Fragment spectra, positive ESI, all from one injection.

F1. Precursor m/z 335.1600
122.0601 8 C7H8NO+
136.0759 12 C8H10NO+
164.0708 100 C9H10NO2+
182.0814 76 C9H12NO3+
What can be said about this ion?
Ion formula C17H23N2O5+; adduct and structure open. (p = 0.97). It comes off at 5.0 min.
Chance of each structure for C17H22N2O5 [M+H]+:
  CC(=O)c1c(C)[nH]c(C(=O)N2CC3COCCC3(C(=O)O)C2)c1C (0.34)
  other (0.66)

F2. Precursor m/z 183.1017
95.0856 24 C7H11+ loss of C3H4O3
109.0649 25 C7H9O+ loss of C3H6O2
109.1013 48 C8H13+ loss of C2H2O3
113.0598 100 C6H9O2+ loss of C4H6O
113.9638 27
119.0857 19 C9H11+ loss of CH2O2 + H2O
123.0805 36 C8H11O+ loss of C2H4O2
131.9743 15
137.0962 65 C9H13O+ loss of CH2O2
165.0912 28 C10H13O2+ loss of H2O
Which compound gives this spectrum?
Ion C10H15O3+, likely [M+H]+ of C10H14O3; structure open. (p = 0.85). It comes off at 4.9 min.

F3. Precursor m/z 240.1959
86.0602 12 C4H8NO+
87.0442 26 C4H7O2+
98.0601 6 C5H8NO+
104.0707 100 C4H10NO2+
116.0706 10 C5H10NO2+
163.0213 14
170.1178 12 C9H16NO2+ loss of C5H10
172.1333 53 C9H18NO2+ loss of C5H8
191.0162 24
240.1959 73 precursor
Annotation?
Ion C14H26NO2+, likely [M+H]+ of C14H25NO2; structure open. (p = 0.92). It comes off at 4.9 min.
Chance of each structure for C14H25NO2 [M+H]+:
  CC(C)=CCN(CC=C(C)C)CCCC(=O)O (in silico) (0.11)
  other (0.89)

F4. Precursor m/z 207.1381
85.0286 11 C4H5O2+
105.0700 17 C8H9+
107.0856 34 C8H11+
119.0856 19 C9H11+ loss of C4H8O2
123.0805 100 C8H11O+ loss of C5H8O
123.1169 14 C9H15+ loss of C4H4O2
147.1170 24 C11H15+ loss of C2H4O2
149.0963 18 C10H13O+ loss of C3H6O
161.0961 11 C11H13O+ loss of C2H6O
207.1377 16 precursor
What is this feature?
Ion formula C13H19O2+; adduct and structure open. (p = 1.00). It comes off at 4.8 min.
Chance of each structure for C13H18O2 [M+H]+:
  4-Oxo-b-ionone, CC(=O)C=CC1=C(C)C(=O)CCC1(C)C (0.04)
  3,5,5-trimethyl-4-[(E)-3-oxobut-1-enyl]cyclohex-2-en-1-one, CC(=O)C=CC1C(C)=CC(=O)CC1(C)C (0.04)
  CC1=CCC2(O1)C(C)=CC(=O)CC2(C)C (0.04)
  other (0.88)

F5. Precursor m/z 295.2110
101.0599 10 C5H9O2+
103.0754 100 C5H11O2+
117.0910 57 C6H13O2+
119.0856 9 C9H11+
161.1174 20 C8H17O3+
231.1014 10
233.1513 13
249.1105 10
277.1071 12
295.2093 11 precursor
What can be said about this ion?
Ion C14H31O6+, likely [M+H]+ of C14H30O6; structure open. (p = 0.93). It comes off at 4.8 min.

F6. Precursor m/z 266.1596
111.0441 68 C6H7O2+
115.0756 50 C6H11O2+
129.0547 37 C6H9O3+
143.0703 46 C7H11O3+
155.0705 34 C8H11O3+
161.0809 74 C7H13O4+
173.0812 31 C8H13O4+ loss of C3H11NO2
187.0965 60 C9H15O4+ loss of C2H9NO2
217.1076 100 C10H17O5+ loss of CH7NO
248.1290 25
Annotation?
Ion C11H24NO6+, likely [M+NH4]+ of C11H20O6; structure open. (p = 0.98). It comes off at 4.8 min.
Chance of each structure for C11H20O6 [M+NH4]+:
  6-O-[2-(2-hydroxyethoxy)ethyl] 1-O-methyl hexanedioate, COC(=O)CCCCC(=O)OCCOCCO (in silico) (0.15)
  O=C(O)CCCCCC(=O)OCCOCCO (in silico) (0.03)
  other (0.82)

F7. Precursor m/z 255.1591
85.0285 14 C4H5O2+
107.0856 39 C8H11+
123.0805 100 C8H11O+
123.1168 12 C9H15+
135.0804 16 C9H11O+
136.0884 9
145.1013 9 C11H13+
147.1169 15 C11H15+
149.0962 17 C10H13O+
207.1382 9 C13H19O2+ loss of CH4O2
Which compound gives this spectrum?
Ion C14H23O4+, likely [M+H]+ of C14H22O4; structure open. (p = 0.90). It comes off at 4.8 min.

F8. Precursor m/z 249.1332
83.0493 21 C5H7O+
111.0441 100 C6H7O2+
115.0754 82 C6H11O2+
129.0547 67 C6H9O3+
143.0704 47 C7H11O3+
155.0704 55 C8H11O3+ loss of C3H10O3
161.0811 65 C7H13O4+ loss of C4H8O2
173.0810 41 C8H13O4+ loss of C3H8O2
187.0966 57 C9H15O4+ loss of C2H6O2
217.1080 54 C10H17O5+ loss of CH4O
Best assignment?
Ion C11H21O6+, likely [M+H]+ of C11H20O6; structure open. (p = 0.99). It comes off at 4.8 min.
Chance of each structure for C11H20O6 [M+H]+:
  6-O-[2-(2-hydroxyethoxy)ethyl] 1-O-methyl hexanedioate, COC(=O)CCCCC(=O)OCCOCCO (in silico) (0.13)
  O=C(O)CCCCCC(=O)OCCOCCO (in silico) (0.04)
  other (0.83)

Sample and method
Source: Pseudo-nitzschia hasleana
MS platform: Q-Exactive
Preparation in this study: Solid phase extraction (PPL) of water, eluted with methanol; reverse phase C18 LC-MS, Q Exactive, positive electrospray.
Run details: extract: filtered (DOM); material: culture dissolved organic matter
Title: Pseudonitzschia Metabolomes
